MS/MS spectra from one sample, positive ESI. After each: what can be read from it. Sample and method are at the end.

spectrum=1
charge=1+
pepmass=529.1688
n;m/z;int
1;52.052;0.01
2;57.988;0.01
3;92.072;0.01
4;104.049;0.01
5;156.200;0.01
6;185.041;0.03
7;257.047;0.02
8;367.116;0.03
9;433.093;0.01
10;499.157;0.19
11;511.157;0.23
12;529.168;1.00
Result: Likely formula C25H30O11 ([M+Na]+, ion C25H30NaO11+). Retention time: 240 s.
Assigned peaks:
529.168: C25H30NaO11+ precursor
511.157: C25H28NaO10+
499.157: C24H28NaO10+
367.116: C19H20NaO6+

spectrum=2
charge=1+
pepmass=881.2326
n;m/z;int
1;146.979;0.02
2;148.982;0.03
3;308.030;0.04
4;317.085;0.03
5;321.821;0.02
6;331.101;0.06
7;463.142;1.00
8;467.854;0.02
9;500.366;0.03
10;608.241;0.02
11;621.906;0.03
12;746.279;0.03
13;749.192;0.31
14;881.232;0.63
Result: Likely formula C37H46O23 ([M+Na]+, ion C37H46NaO23+). Likely class: Flavonoids. Retention time: 236 s.
Assigned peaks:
881.232: C37H46NaO23+ precursor
749.192: C32H38NaO19+
331.101: C12H20NaO9+

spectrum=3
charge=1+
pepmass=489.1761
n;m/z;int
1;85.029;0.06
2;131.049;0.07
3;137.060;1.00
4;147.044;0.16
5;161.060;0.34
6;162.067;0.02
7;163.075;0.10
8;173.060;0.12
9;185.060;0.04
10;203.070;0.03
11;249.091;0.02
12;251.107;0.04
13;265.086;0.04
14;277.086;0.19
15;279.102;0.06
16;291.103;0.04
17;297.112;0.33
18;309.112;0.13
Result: Level 3: related to the [M+H-H2O]+ ion of Dehydrodiconiferyl alcohol 4-O-beta-D-glucopyranoside, COc1cc(C2Oc3c(OC)cc(C=CCO)cc3C2CO)ccc1OC1OC(CO)C(O)C(O)C1O, with -CH2 (-14.0157 Da). Ion formula C25H29O10+. The scaffold is a hypothesis. Retention time: 241 s.
Assigned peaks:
309.112: C19H17O4+
297.112: C18H17O4+
291.103: C19H15O3+
279.102: C18H15O3+
277.086: C18H13O3+
265.086: C17H13O3+
251.107: C17H15O2+
249.091: C17H13O2+
185.060: C12H9O2+
173.060: C11H9O2+
161.060: C10H9O2+
147.044: C9H7O2+
137.060: C8H9O2+
131.049: C9H7O+
85.029: C4H5O2+

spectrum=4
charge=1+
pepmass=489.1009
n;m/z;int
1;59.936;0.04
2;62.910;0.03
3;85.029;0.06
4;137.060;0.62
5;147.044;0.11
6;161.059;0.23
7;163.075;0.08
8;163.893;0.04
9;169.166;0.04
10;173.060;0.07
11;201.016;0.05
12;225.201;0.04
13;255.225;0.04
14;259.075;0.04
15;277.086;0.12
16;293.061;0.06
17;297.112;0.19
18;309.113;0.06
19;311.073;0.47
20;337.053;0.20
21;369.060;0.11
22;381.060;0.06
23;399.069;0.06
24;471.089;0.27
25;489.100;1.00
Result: Likely formula C21H22O12 ([M+Na]+, ion C21H22NaO12+). Retention time: 224 s.
Assigned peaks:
489.100: C21H22NaO12+ precursor
471.089: C21H20NaO11+
399.069: C18H16NaO9+
337.053: C13H14NaO9+
311.073: C12H16NaO8+
309.113: C19H17O4+
277.086: C18H13O3+
201.016: C9H6NaO4+
173.060: C11H9O2+
163.075: C10H11O2+
161.059: C10H9O2+
147.044: C9H7O2+
137.060: C8H9O2+
85.029: C4H5O2+

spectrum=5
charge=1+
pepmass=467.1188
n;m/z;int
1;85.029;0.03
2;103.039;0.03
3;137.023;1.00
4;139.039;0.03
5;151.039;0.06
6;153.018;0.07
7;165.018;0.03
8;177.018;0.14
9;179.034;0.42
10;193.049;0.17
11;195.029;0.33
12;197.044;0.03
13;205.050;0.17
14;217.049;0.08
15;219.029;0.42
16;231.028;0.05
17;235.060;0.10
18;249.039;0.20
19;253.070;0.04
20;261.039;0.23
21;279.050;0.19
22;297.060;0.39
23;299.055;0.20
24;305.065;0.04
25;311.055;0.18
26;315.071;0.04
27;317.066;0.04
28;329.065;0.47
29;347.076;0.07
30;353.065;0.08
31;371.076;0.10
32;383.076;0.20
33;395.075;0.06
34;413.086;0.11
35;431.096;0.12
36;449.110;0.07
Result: Likely formula C21H22O12 ([M+H]+, ion C21H23O12+). Retention time: 225 s.
Assigned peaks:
449.110: C21H21O11+
431.096: C21H19O10+
413.086: C21H17O9+
395.075: C21H15O8+
383.076: C20H15O8+
371.076: C19H15O8+
353.065: C19H13O7+
347.076: C17H15O8+
329.065: C17H13O7+
317.066: C16H13O7+
299.055: C16H11O6+
297.060: C13H13O8+
279.050: C13H11O7+
261.039: C13H9O6+
249.039: C12H9O6+
235.060: C12H11O5+
231.028: C12H7O5+
219.029: C11H7O5+
217.049: C12H9O4+
205.050: C11H9O4+
195.029: C9H7O5+
193.049: C10H9O4+
179.034: C9H7O4+
177.018: C9H5O4+
153.018: C7H5O4+
151.039: C8H7O3+
137.023: C7H5O3+

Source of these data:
Source: Medicago lupulina
MS platform: Orbitrap Fusion
Setting: botanical garden, adult live plants
Dataset: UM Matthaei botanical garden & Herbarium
Keywords: Plant peptides
